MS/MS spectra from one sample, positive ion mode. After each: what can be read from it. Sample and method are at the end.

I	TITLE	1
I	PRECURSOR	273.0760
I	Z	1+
1) 105.070, 28
2) 109.064, 39
3) 111.044, 40 "C6H7O2+"
4) 121.101, 42
5) 129.067, 43
6) 144.056, 264 "C10H8O+•"
7) 148.053, 58
8) 153.130, 27
9) 172.053, 196 "C11H8O2+•"
10) 175.109, 32
11) 185.060, 66 "C12H9O2+ loss of C3H4O3"
12) 189.058, 29
13) 190.062, 134 "C11H10O3+•"
14) 191.069, 27
15) 200.055, 29
16) 213.052, 35
17) 213.164, 65
18) 214.064, 101
19) 216.042, 999 "C12H8O4+•"
20) 217.044, 100
21) 221.115, 30
22) 231.064, 885 "C13H11O4+ loss of C2H2O"
23) 232.067, 147
24) 233.070, 29
25) 241.052, 71
26) 257.042, 30
27) 258.055, 66
28) 273.075, 88 "C15H13O5+ (precursor)"
$$$$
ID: Composition C15H13O5+; not identified further. tR 3.7 min.

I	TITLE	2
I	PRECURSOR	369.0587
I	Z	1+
1) 111.082, 22
2) 123.041, 24
3) 123.081, 27
4) 217.054, 23
5) 273.075, 29
6) 295.021, 56
7) 306.016, 67
8) 309.038, 999
9) 310.042, 285
10) 311.048, 96
11) 329.110, 26
12) 337.032, 350 "C16H10NaO7+ loss of CH4O"
13) 338.036, 69
14) 367.210, 27
$$$$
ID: Ion C17H14NaO8+, likely [M+Na]+ of C17H14O8; structure open. tR 3.6 min.
Candidates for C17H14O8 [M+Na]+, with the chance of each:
COC(=O)c1cc(O)c2c(c1OC(C)=O)C(=O)C1=C(CC(C)O1)C2=O: 0.09
COC(=O)C1(c2c(OC)oc3cccc(O)c3c2=O)OC=C(C)C1=O: 0.07
Brocaenol B, COC(=O)C12Oc3cccc(O)c3C(=O)C1=C(OC)OC=C(C)C2=O: 0.05
other: 0.79

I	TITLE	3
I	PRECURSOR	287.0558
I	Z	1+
1) 107.084, 22
2) 120.046, 42
3) 151.040, 43
4) 160.052, 44
5) 203.032, 31
6) 214.064, 46
7) 216.044, 84
8) 221.048, 39
9) 242.056, 45
10) 244.036, 47
11) 245.045, 400 "C13H9O5+ loss of C2H2O"
12) 246.047, 42
13) 257.079, 35
14) 259.060, 270 "C14H11O5+ loss of CO"
15) 260.065, 27
16) 269.044, 79 "C15H9O5+ loss of H2O"
17) 270.052, 78
18) 273.040, 999 "C14H9O6+ loss of CH2"
19) 274.043, 173
20) 275.044, 23
21) 285.077, 113
22) 287.056, 22 "C15H11O6+ (precursor)"
$$$$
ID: Composition C15H11O6+; not identified further. tR 3.6 min.

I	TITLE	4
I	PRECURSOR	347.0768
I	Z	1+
1) 200.047, 34
2) 214.062, 23
3) 215.070, 23
4) 227.034, 27
5) 228.042, 130 "C13H8O4+•"
6) 229.047, 23
7) 230.056, 22
8) 242.058, 39
9) 243.066, 82 "C14H11O4+"
10) 245.044, 94 "C13H9O5+"
11) 255.030, 40
12) 256.036, 27
13) 258.053, 100
14) 259.060, 133 "C14H11O5+ loss of C3H4O3"
15) 270.053, 32
16) 271.060, 74 "C15H11O5+ loss of C2H4O3"
17) 272.068, 58
18) 273.040, 999 "C14H9O6+ loss of C3H6O2"
19) 273.076, 96 "C15H13O5+ loss of C2H2O3"
20) 274.043, 154
21) 275.047, 22
22) 285.077, 44 "C16H13O5+ loss of CH2O3"
23) 287.056, 63 "C15H11O6+ loss of C2H4O2"
24) 288.063, 243 "C15H12O6+•"
25) 289.067, 35
26) 301.072, 36
27) 303.087, 40
$$$$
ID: Ion C17H15O8+, likely [M+H]+ of C17H14O8; structure open. tR 3.6 min.
Candidates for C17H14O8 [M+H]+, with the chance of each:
COC(=O)C1=CC(=O)C=C(OC)C12OC(=O)c1c(O)cc(C)cc1O2: 0.14
other: 0.86

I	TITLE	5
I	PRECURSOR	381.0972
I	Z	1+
1) 109.065, 172 "C7H9O+"
2) 123.044, 414
3) 137.060, 208
4) 151.037, 77
5) 161.058, 71 "C10H9O2+"
6) 163.037, 62
7) 165.054, 73 "C9H9O3+"
8) 190.061, 108 "C11H10O3+•"
9) 191.034, 62 "C10H7O4+"
10) 203.071, 56 "C12H11O3+"
11) 209.044, 647 "C10H9O5+"
12) 210.049, 123
13) 216.043, 177 "C12H8O4+•"
14) 217.049, 999 "C12H9O4+"
15) 218.056, 102
16) 219.029, 55 "C11H7O5+"
17) 229.049, 67 "C13H9O4+"
18) 245.048, 79
19) 258.054, 69
20) 288.980, 76
21) 293.080, 63 "C18H13O4+ loss of C3H4O3"
22) 307.099, 96
23) 329.008, 78
24) 335.093, 112 "C20H15O5+ loss of CH2O2"
25) 354.994, 72
26) 363.015, 67
27) 373.002, 88
28) 381.097, 533 "C21H17O7+ (precursor)"
$$$$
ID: Ion C21H17O7+, likely [M+H]+ of C21H16O7; structure open. tR 3.7 min.

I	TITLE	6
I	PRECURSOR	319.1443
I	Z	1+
1) 91.055, 822 "C7H7+"
2) 92.058, 79
3) 101.058, 26
4) 117.057, 45
5) 123.080, 28
6) 131.073, 32
7) 132.081, 999 "C9H10N+"
8) 133.084, 77
9) 158.061, 52
10) 160.074, 32
11) 161.079, 32
12) 188.071, 83 "C11H10NO2+"
13) 193.096, 28
14) 201.103, 270 "C12H13N2O+"
15) 202.110, 32
16) 205.102, 69
17) 215.066, 36
18) 219.105, 116 "C16H13N+•"
19) 220.110, 38
20) 232.114, 38
21) 234.129, 166 "C17H16N+ loss of C3H3NO2"
22) 235.132, 45
23) 258.050, 29
24) 261.107, 33
25) 276.124, 39
26) 291.152, 334
27) 292.150, 63
28) 319.143, 78
$$$$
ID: Ion C20H19N2O2+, likely [M+H]+ of C20H18N2O2; structure open. tR 4.7 min.
Candidates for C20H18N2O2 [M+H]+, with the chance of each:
3,6-dibenzylidene-1,4-dimethylpiperazine-2,5-dione, Cn1c(=O)c(=Cc2ccccc2)n(C)c(=O)c1=Cc1ccccc1: 0.48
other: 0.52

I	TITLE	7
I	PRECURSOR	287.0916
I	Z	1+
1) 201.054, 56 "C12H9O3+ loss of C4H6O2"
2) 227.070, 30
3) 229.050, 129 "C13H9O4+ loss of C3H6O"
4) 243.065, 37
5) 244.073, 94
6) 255.066, 22
7) 256.073, 89
8) 257.045, 255 "C14H9O5+ loss of C2H6"
9) 258.048, 37
10) 272.068, 999 "C15H12O5+•"
11) 273.072, 155
12) 287.092, 415 "C16H15O5+ (precursor)"
$$$$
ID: Ion C16H15O5+, likely [M+H]+ of C16H14O5; structure open. tR 4.0 min.

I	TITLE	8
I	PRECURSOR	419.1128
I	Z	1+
1) 91.056, 28
2) 97.065, 32
3) 105.033, 39
4) 115.055, 58 "C9H7+"
5) 143.049, 33
6) 217.049, 61 "C12H9O4+"
7) 218.055, 26
8) 229.051, 32
9) 260.085, 39
10) 261.093, 35
11) 275.105, 48 "C19H15O2+"
12) 285.094, 41
13) 287.106, 66 "C20H15O2+"
14) 303.103, 511 "C20H15O3+"
15) 304.105, 116
16) 305.110, 26
17) 313.091, 39
18) 314.091, 30
19) 315.101, 48 "C21H15O3+"
20) 316.074, 75
21) 330.089, 33
22) 331.097, 999 "C21H15O4+ loss of C3H4O3"
23) 332.101, 229
24) 333.103, 26
25) 359.092, 980 "C22H15O5+ loss of C2H4O2"
26) 360.097, 278
27) 387.089, 116
28) 388.089, 41
$$$$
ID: Ion C24H19O7+, likely [M+H]+ of C24H18O7; structure open. tR 4.2 min.

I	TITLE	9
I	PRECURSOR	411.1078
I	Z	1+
1) 121.064, 83 "C8H9O+"
2) 125.057, 100
3) 139.077, 118
4) 153.055, 508 "C8H9O3+"
5) 161.061, 167
6) 163.040, 964
7) 164.044, 180
8) 167.070, 455 "C9H11O3+"
9) 181.084, 93
10) 189.056, 92
11) 190.062, 97
12) 191.069, 173 "C11H11O3+"
13) 195.066, 740 "C10H11O4+"
14) 203.068, 104 "C12H11O3+"
15) 217.050, 999 "C12H9O4+"
16) 218.051, 81
17) 223.093, 116
18) 229.049, 91 "C13H9O4+"
19) 295.096, 152 "C18H15O4+"
20) 308.069, 238 "C18H12O5+•"
21) 309.069, 102
22) 323.092, 380 "C19H15O5+ loss of C3H4O3"
23) 324.100, 106 "C19H16O5+•"
24) 336.064, 145 "C19H12O6+•"
25) 351.086, 710 "C20H15O6+ loss of C2H4O2"
26) 352.091, 234
27) 367.081, 125 "C20H15O7+ loss of C2H4O"
28) 411.109, 487 "C22H19O8+ (precursor)"
$$$$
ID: Composition C22H19O8+; not identified further. tR 3.8 min.

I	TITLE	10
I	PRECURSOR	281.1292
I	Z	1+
1) 91.054, 114 "C7H7+ benzyl/tropylium"
2) 92.050, 70 "C6H6N+"
3) 103.054, 72 "C8H7+"
4) 105.070, 30 "C8H9+"
5) 118.065, 51 "C8H8N+"
6) 119.073, 150 "C8H9N+•"
7) 120.044, 777 "C7H6NO+"
8) 121.046, 48
9) 131.049, 120 "C9H7O+"
10) 132.046, 47
11) 134.096, 999 "C9H12N+"
12) 135.100, 112
13) 146.024, 402
14) 147.068, 96
15) 148.039, 418 "C8H6NO2+"
16) 149.044, 31
17) 160.076, 97 "C10H10NO+"
18) 161.047, 143 "C9H7NO2+•"
19) 161.072, 71 "C9H9N2O+"
20) 189.066, 50 "C10H9N2O2+ (*C1C(=O)Nc2ccccc2C(=O)N1C)"
21) 190.074, 59
22) 194.096, 34 "C14H12N+ loss of C3H5NO2"
23) 196.112, 73 "C14H14N+ loss of C3H3NO2"
24) 222.091, 132 "C15H12NO+ loss of C2H5NO"
25) 223.094, 33
26) 232.076, 31
27) 250.086, 36 "C16H12NO2+ loss of CH5N"
28) 281.129, 423 "C17H17N2O2+ (precursor)"
$$$$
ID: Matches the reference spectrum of cyclopeptine. Formula C17H16N2O2, ion [M+H]+, structure CN1C(=O)c2ccccc2NC(=O)C1Cc1ccccc1. Regioisomers cannot be ruled out by MS2. tR 3.6 min.

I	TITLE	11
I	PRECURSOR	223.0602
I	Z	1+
1) 81.033, 37 "C5H5O+"
2) 96.057, 46
3) 106.041, 74 "C7H6O+•"
4) 107.012, 45
5) 107.048, 43 "C7H7O+"
6) 109.027, 48 "C6H5O2+"
7) 122.035, 224 "C7H6O2+•"
8) 134.035, 85 "C8H6O2+•"
9) 135.044, 183 "C8H7O2+ loss of C3H4O3"
10) 136.048, 83
11) 137.022, 356
12) 147.010, 40
13) 149.022, 37 "C8H5O3+ loss of C3H6O2"
14) 150.031, 547 "C8H6O3+•"
15) 151.037, 162
16) 152.046, 677 "C8H8O3+•"
17) 155.037, 140
18) 163.038, 63 "C9H7O3+ loss of C2H4O2"
19) 163.110, 37
20) 164.046, 126 "C9H8O3+•"
21) 165.016, 66
22) 165.054, 277 "C9H9O3+ loss of C2H2O2"
23) 180.042, 583 "C9H8O4+•"
24) 181.016, 39
25) 193.050, 125 "C10H9O4+ loss of CH2O"
26) 195.065, 457 "C10H11O4+ loss of CO"
27) 209.015, 37
28) 223.059, 999 "C11H11O5+ (precursor)"
$$$$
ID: Composition C11H11O5+; not identified further. Likely class: Benzene and substituted derivatives. tR 4.1 min.

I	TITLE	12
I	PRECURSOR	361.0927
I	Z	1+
1) 77.039, 49 "C6H5+"
2) 95.087, 41
3) 97.063, 60
4) 99.043, 59 "C5H7O2+"
5) 101.059, 59 "C5H9O2+"
6) 109.067, 46
7) 110.041, 41
8) 119.089, 53
9) 125.060, 73 "C7H9O2+"
10) 139.078, 40
11) 147.078, 42
12) 151.076, 82 "C9H11O2+"
13) 193.049, 77 "C10H9O4+"
14) 209.044, 371 "C10H9O5+"
15) 210.047, 53
16) 217.050, 50 "C12H9O4+"
17) 258.051, 44
18) 272.068, 176 "C15H12O5+•"
19) 287.089, 48 "C16H15O5+ loss of C2H2O3"
20) 299.061, 43
21) 303.047, 64 "C15H11O7+ loss of C3H6O"
22) 304.055, 43
23) 330.067, 47
24) 331.045, 999 "C16H11O8+ loss of C2H6"
25) 332.051, 171 "C16H12O8+•"
26) 346.069, 319 "C17H14O8+•"
27) 347.075, 60
28) 361.094, 594 "C18H17O8+ (precursor)"
$$$$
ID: Ion C18H17O8+, likely [M+H]+ of C18H16O8; structure open. Likely class: Flavonoids. tR 4.4 min.
Candidates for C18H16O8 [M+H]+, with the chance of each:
Sideritoflavone, COc1c(OC)c(O)c2c(=O)cc(-c3ccc(O)c(O)c3)oc2c1OC: 0.15
COc1cc(-c2cc(=O)c3c(O)cc(O)c(OC)c3o2)cc(OC)c1O: 0.06
other: 0.79

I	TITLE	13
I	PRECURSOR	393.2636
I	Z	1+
1) 93.070, 111 "C7H9+"
2) 105.071, 186 "C8H9+"
3) 107.087, 141
4) 131.086, 302 "C10H11+"
5) 133.101, 248 "C10H13+"
6) 135.116, 128 "C10H15+"
7) 145.101, 391 "C11H13+"
8) 147.117, 407 "C11H15+"
9) 157.100, 154 "C12H13+"
10) 159.118, 368
11) 161.133, 193 "C12H17+"
12) 171.117, 225 "C13H15+"
13) 185.132, 181 "C14H17+"
14) 187.148, 934 "C14H19+"
15) 188.151, 174
16) 189.164, 999 "C14H21+"
17) 190.166, 123
18) 199.110, 130 "C14H15O+"
19) 199.148, 131 "C15H19+"
20) 211.150, 119
21) 213.165, 720 "C16H21+"
22) 214.168, 148
23) 227.179, 164 "C17H23+"
24) 231.176, 169
25) 237.164, 219
26) 255.175, 226
27) 273.185, 661 "C18H25O2+"
28) 274.189, 142
$$$$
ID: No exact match. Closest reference: lovastatin, CCC(C)C(=O)OC1CC(C)C=C2C=CC(C)C(CCC3CC(O)CC(=O)O3)C21 ([M+H]+ 405.2636), shifted by -12.0000 (-C). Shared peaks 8, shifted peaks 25. Likely C23H36O5, observed as [M+H]+. Treat the relationship as a lead only. tR 5.2 min.

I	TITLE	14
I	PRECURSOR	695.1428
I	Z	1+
1) 109.028, 80 "C6H5O2+"
2) 151.039, 999 "C8H7O3+"
3) 152.043, 95
4) 183.066, 65 "C9H11O4+"
5) 209.044, 402 "C10H9O5+"
6) 219.030, 59 "C11H7O5+"
7) 248.984, 60
8) 263.037, 81
9) 275.039, 57
10) 289.016, 106 "C14H9O5S+"
11) 301.071, 330 "C16H13O6+"
12) 302.075, 72
13) 303.033, 198
14) 304.040, 54
15) 317.066, 223
16) 331.027, 505
17) 332.031, 116
18) 389.033, 91
19) 424.999, 53
20) 463.046, 52
21) 479.045, 116
22) 481.060, 150
23) 507.038, 336 "C25H15O10S+"
24) 508.042, 105
25) 513.087, 72 "C25H21O10S+"
26) 539.067, 211 "C26H19O11S+"
27) 631.091, 164 "C32H23O12S+ loss of C2H8O2"
28) 632.094, 78
$$$$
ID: Ion C34H31O14S+, likely [M+H]+ of C34H30O14S; structure open. tR 4.7 min.
Candidates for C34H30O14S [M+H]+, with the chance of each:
Polluxochrin, COC(=O)c1c(Sc2c(O)cc(OC)c(C(=O)c3c(O)cc(C)cc3O)c2C(=O)OC)c(O)cc(OC)c1C(=O)c1c(O)cc(C)cc1O: 0.30
COC(=O)c1c(Sc2c(O)cc(OC)c(C(=O)c3c(O)cc(C)cc3O)c2C(=O)OC)c(OC)cc(O)c1C(=O)c1c(O)cc(C)cc1O (in silico): 0.03
other: 0.67

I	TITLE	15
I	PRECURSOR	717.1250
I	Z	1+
1) 123.041, 119
2) 123.080, 52 "C8H11O+"
3) 137.058, 81
4) 139.073, 48 "C6H12NaO2+"
5) 169.084, 41 "C7H14NaO3+"
6) 179.069, 65
7) 181.083, 61 "C8H14NaO3+"
8) 183.066, 59 "C9H11O4+"
9) 195.101, 43 "C11H15O3+"
10) 196.104, 40
11) 197.077, 60 "C8H14NaO4+"
12) 223.090, 42
13) 251.126, 50
14) 253.097, 47
15) 255.121, 89
16) 285.072, 45
17) 287.090, 57
18) 325.162, 40
19) 329.157, 66
20) 355.085, 100
21) 357.155, 45
22) 369.192, 43
23) 386.046, 58
24) 387.046, 44
25) 393.200, 41
26) 567.096, 116
27) 685.100, 84 "C33H26NaO13S+ loss of CH4O"
28) 717.123, 999 "C34H30NaO14S+ (precursor)"
$$$$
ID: Ion C34H30NaO14S+, likely [M+Na]+ of C34H30O14S; structure open. Likely class: Benzene and substituted derivatives. Another ion of the same compound would help confirm this. tR 4.7 min.

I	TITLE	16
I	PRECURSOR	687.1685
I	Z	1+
1) 151.039, 23
2) 173.021, 44 "C8H6NaO3+"
3) 209.045, 152 "C10H9O5+"
4) 210.048, 23
5) 355.079, 999
6) 356.083, 191
7) 357.086, 27
8) 389.054, 24
9) 407.066, 45
$$$$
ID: Composition C34H32NaO14+; not identified further. tR 3.8 min.

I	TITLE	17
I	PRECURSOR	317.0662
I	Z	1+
1) 176.049, 24
2) 184.053, 34
3) 185.056, 29
4) 188.047, 40
5) 201.055, 53 "C12H9O3+"
6) 202.062, 100 "C12H10O3+•"
7) 212.046, 32
8) 213.055, 80 "C13H9O3+"
9) 214.060, 25
10) 216.041, 37
11) 227.071, 25
12) 228.041, 21
13) 230.058, 512 "C13H10O4+•"
14) 231.061, 75
15) 242.058, 109 "C14H10O4+•"
16) 243.064, 89 "C14H11O4+ loss of C2H2O3"
17) 255.065, 30
18) 258.053, 999 "C14H10O5+•"
19) 259.056, 183
20) 269.046, 22
21) 273.076, 665 "C15H13O5+ loss of CO2"
22) 274.080, 84
23) 297.040, 249
24) 298.043, 63
$$$$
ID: Composition C16H13O7+; not identified further. tR 3.6 min.

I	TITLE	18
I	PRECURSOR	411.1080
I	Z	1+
1) 123.040, 23
2) 125.020, 30
3) 137.098, 28
4) 153.059, 24
5) 160.098, 40
6) 161.060, 42 "C10H9O2+"
7) 185.134, 29
8) 191.070, 57 "C11H11O3+"
9) 209.078, 52
10) 213.055, 39
11) 214.060, 26
12) 217.049, 164 "C12H9O4+"
13) 218.055, 44
14) 231.184, 73
15) 245.045, 999 "C13H9O5+"
16) 246.048, 139
17) 247.047, 27
18) 271.063, 30
19) 272.076, 23
20) 311.162, 107
21) 312.165, 44
22) 339.050, 57 "C18H11O7+ loss of C4H8O"
23) 369.093, 155
24) 370.102, 40
25) 381.055, 76
26) 382.064, 24
27) 409.238, 27
28) 411.107, 184 "C22H19O8+ (precursor)"
$$$$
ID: Ion C22H19O8+, likely [M+H]+ of C22H18O8; structure open. tR 4.2 min.
Candidates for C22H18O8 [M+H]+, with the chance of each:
COc1cc(C2CC(=O)Oc3c(O)cc4c(C)cc(=O)oc4c32)cc2c1OCCO2 (in silico): 0.14
other: 0.86

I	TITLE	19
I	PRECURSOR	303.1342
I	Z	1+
1) 77.039, 56 "C6H5+"
2) 92.050, 74 "C6H6N+"
3) 93.056, 103 "C6H7N+•"
4) 95.049, 113 "C6H7O+"
5) 105.044, 94 "C6H5N2+"
6) 107.012, 78
7) 107.049, 84 "C7H7O+"
8) 109.062, 89
9) 110.060, 69 "C6H8NO+"
10) 122.036, 631 "C7H6O2+•"
11) 122.060, 89 "C7H8NO+"
12) 123.042, 131
13) 123.068, 72
14) 124.041, 56
15) 124.076, 239 "C7H10NO+"
16) 125.060, 129 "C7H9O2+"
17) 135.032, 63
18) 135.055, 203 "C7H7N2O+"
19) 136.039, 334 "C7H6NO2+"
20) 138.055, 104 "C7H8NO2+"
21) 150.055, 999 "C8H8NO2+"
22) 151.062, 952 "C8H9NO2+•"
23) 152.070, 571 "C8H10NO2+"
24) 153.075, 70
25) 165.065, 68 "C8H9N2O2+"
26) 166.085, 129 "C9H12NO2+"
27) 288.111, 108 "C15H16N2O4+•"
28) 303.135, 965 "C16H19N2O4+ (precursor)"
$$$$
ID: Composition C16H19N2O4+; not identified further. tR 4.5 min.

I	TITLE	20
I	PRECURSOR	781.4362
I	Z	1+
1) 85.028, 177 "C4H5O2+"
2) 127.040, 167 "C6H7O3+"
3) 129.053, 208 "C6H9O3+"
4) 145.050, 87 "C6H9O4+"
5) 147.065, 146 "C6H11O4+"
6) 157.101, 142 "C12H13+"
7) 169.049, 88 "C8H9O4+"
8) 171.066, 96 "C8H11O4+"
9) 184.074, 99
10) 187.060, 221 "C8H11O5+"
11) 205.071, 405 "C8H13O6+"
12) 237.077, 104
13) 253.195, 999 "C19H25+"
14) 254.200, 243
15) 255.087, 132 "C12H15O6+"
16) 271.203, 150
17) 296.026, 105
18) 297.097, 81 "C14H17O7+"
19) 299.056, 167 "C16H11O6+"
20) 315.107, 118 "C14H19O8+"
21) 318.303, 256
22) 395.294, 149 "C27H39O2+"
23) 621.326, 203 "C33H49O11+"
24) 622.330, 93
25) 705.392, 142
26) 763.426, 469 "C41H63O13+ loss of H2O"
27) 764.427, 204
28) 781.441, 235 "C41H65O14+ (precursor)"
$$$$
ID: Ion C41H65O14+, likely [M+H]+ of C41H64O14; structure open. tR 4.5 min.

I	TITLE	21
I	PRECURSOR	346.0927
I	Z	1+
1) 121.099, 59
2) 123.081, 53 "C8H11O+"
3) 137.094, 44
4) 151.041, 49
5) 191.068, 44
6) 193.014, 101 "C9H5O5+"
7) 201.053, 42 "C12H9O3+"
8) 217.049, 45 "C12H9O4+"
9) 229.046, 49
10) 230.059, 55
11) 242.055, 47
12) 243.054, 175
13) 244.063, 99
14) 245.046, 72
15) 257.045, 90 "C14H9O5+ loss of C3H7NO2"
16) 258.076, 76 "C14H12NO4+ loss of C3H4O3"
17) 259.064, 61
18) 260.066, 46
19) 272.055, 999 "C14H10NO5+ loss of C3H6O2"
20) 273.041, 350
21) 274.045, 52
22) 285.071, 53
23) 286.071, 308 "C15H12NO5+ loss of C2H4O2"
24) 287.079, 326 "C15H13NO5+•"
25) 288.063, 79
26) 299.055, 65 "C16H11O6+ loss of CH5NO"
27) 301.073, 65
28) 314.065, 57 "C16H12NO6+ loss of CH4O"
$$$$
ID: Composition C17H16NO7+; not identified further. tR 3.7 min.

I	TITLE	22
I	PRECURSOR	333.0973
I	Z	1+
1) 77.038, 35
2) 123.079, 37
3) 149.060, 33
4) 151.038, 200 "C8H7O3+"
5) 159.119, 33
6) 166.025, 69
7) 169.086, 38
8) 179.031, 64
9) 181.049, 99 "C9H9O4+"
10) 182.054, 30
11) 193.082, 32
12) 201.050, 55
13) 209.044, 999 "C10H9O5+"
14) 210.050, 119
15) 219.030, 188
16) 229.049, 50
17) 230.058, 36
18) 243.068, 47
19) 255.069, 42
20) 256.073, 41
21) 257.045, 105
22) 257.117, 33
23) 272.069, 279
24) 273.075, 125
25) 274.076, 35
26) 284.035, 36
27) 287.095, 51
28) 299.052, 34
$$$$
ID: Tentative: sulochrin (C17H16O7, [M+H]+), C(=O)(OC)c1cc(O)cc(OC)c1C(=O)c1c(O)cc(C)cc1O, or a close isomer. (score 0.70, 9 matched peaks). tR 4.6 min.

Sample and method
Source: Pseudogymnoascus pannorum
Acquired on: impact HD
Study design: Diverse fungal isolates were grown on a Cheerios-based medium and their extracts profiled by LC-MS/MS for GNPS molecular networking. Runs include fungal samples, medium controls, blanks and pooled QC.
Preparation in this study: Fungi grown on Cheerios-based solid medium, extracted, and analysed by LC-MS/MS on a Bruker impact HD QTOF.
Material: fungal culture extract
Medium: Cheerios-based medium
Dataset: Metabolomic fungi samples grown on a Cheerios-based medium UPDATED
